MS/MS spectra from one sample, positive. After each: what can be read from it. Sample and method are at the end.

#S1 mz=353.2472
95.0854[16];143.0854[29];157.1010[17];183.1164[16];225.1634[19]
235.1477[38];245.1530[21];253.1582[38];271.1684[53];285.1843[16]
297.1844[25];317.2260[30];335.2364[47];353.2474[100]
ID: The ion is C24H33O2+. Observed at 188 s.
Peaks:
  95.0854 C7H11+
  143.0854 C11H11+
  157.1010 C12H13+
  183.1164 C14H15+
  225.1634 C17H21+
  235.1477 C18H19+
  245.1530 C16H21O2+
  253.1582 C18H21O+
  271.1684 C18H23O2+ (C6H10 lost)
  285.1843 C19H25O2+ (C5H8 lost)
  297.1844 C20H25O2+ (C4H8 lost)
  317.2260 C24H29+ (2 H2O lost)
  335.2364 C24H31O+ (H2O lost)
  353.2474 C24H33O2+ (precursor)

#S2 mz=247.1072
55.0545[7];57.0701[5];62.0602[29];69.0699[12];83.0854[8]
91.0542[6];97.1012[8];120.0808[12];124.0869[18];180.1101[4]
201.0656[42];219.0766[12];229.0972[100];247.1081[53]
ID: Formula C13H14N2O3 ([M+H]+), rings plus double bonds: 8. No structure assigned. Observed at 189 s.
Peaks:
  55.0545 C4H7+
  57.0701 C4H9+
  62.0602 C2H8NO+
  69.0699 C5H9+
  83.0854 C6H11+
  91.0542 C7H7+
  120.0808 C8H10N+
  201.0656 C11H9N2O2+ (C2H6O lost)
  219.0766 C11H11N2O3+ (C2H4 lost)
  229.0972 C13H13N2O2+ (H2O lost)
  247.1081 C13H15N2O3+ (precursor)

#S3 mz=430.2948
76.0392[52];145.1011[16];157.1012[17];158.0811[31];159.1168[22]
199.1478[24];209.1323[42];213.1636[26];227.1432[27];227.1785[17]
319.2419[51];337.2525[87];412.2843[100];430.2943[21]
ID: C26H43NO6, seen as [M+H-2H2O]+. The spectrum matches glycocholic acid, CC(CCC(=O)NCC(=O)O)C1CCC2C3C(O)CC4CC(O)CCC4(C)C3CC(O)C12C (MSI level 2). Observed at 189 s.
Peaks:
  76.0392 C2H6NO2+
  145.1011 C11H13+
  157.1012 C12H13+
  158.0811 C7H12NO3+
  159.1168 C12H15+
  199.1478 C15H19+
  209.1323 C16H17+
  213.1636 C16H21+
  227.1432 C16H19O+
  227.1785 C17H23+
  319.2419 C24H31+
  337.2525 C24H33O+ (C2H7NO3 lost)
  412.2843 C26H38NO3+ (H2O lost)
  430.2943 C26H40NO4+ (precursor)

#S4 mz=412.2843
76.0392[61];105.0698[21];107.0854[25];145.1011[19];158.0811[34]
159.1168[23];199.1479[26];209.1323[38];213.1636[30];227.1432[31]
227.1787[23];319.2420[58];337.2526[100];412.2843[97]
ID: Ion C26H38NO3+, likely [M+H-2H2O]+ of C26H41NO5; structure open. Class: Steroids and steroid derivatives. Observed at 189 s.
Peaks:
  76.0392 C2H6NO2+
  105.0698 C8H9+
  107.0854 C8H11+
  145.1011 C11H13+
  158.0811 C7H12NO3+
  159.1168 C12H15+
  199.1479 C15H19+
  209.1323 C16H17+
  213.1636 C16H21+
  227.1432 C16H19O+
  227.1787 C17H23+
  319.2420 C24H31+ (C2H7NO3 lost)
  337.2526 C24H33O+ (C2H5NO2 lost)
  412.2843 C26H38NO3+ (precursor)

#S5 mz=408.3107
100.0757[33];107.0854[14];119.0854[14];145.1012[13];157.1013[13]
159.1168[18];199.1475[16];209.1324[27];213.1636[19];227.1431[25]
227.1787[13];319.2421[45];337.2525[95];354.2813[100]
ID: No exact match. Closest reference: glycocholic acid, CC(CCC(=O)NCC(=O)O)C1CCC2C3C(O)CC4CC(O)CCC4(C)C3CC(O)C12C ([M+H]+ 466.3163), shifted by -58.0055 (-C2H2O2). Likely C24H41NO4, observed as [M+H]+. Treat the relationship as a lead only. Observed at 190 s.
Peaks:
  100.0757 C5H10NO+
  107.0854 C8H11+
  119.0854 C9H11+
  145.1012 C11H13+
  157.1013 C12H13+
  159.1168 C12H15+
  199.1475 C15H19+
  209.1324 C16H17+
  213.1636 C16H21+
  319.2421 C24H31+ (H11NO4 lost)
  337.2525 C24H33O+ (H9NO3 lost)
  354.2813 C24H36NO+ (3 H2O lost)

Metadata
Source given for the study: community of organisms
Instrument: Q Exactive Plus
Preparation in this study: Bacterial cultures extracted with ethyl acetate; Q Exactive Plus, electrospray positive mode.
Study design: Extracts of marine coral-associated bacterial isolates grown on different media were profiled by LC-MS/MS for molecular networking. The design is a survey of isolates rather than a controlled comparison.
Extract: ethyl acetate
Material: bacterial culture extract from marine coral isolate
Method: Q Exactive Plus, positive ESI
Study: 18 Bacterial Strains 03092020
MassIVE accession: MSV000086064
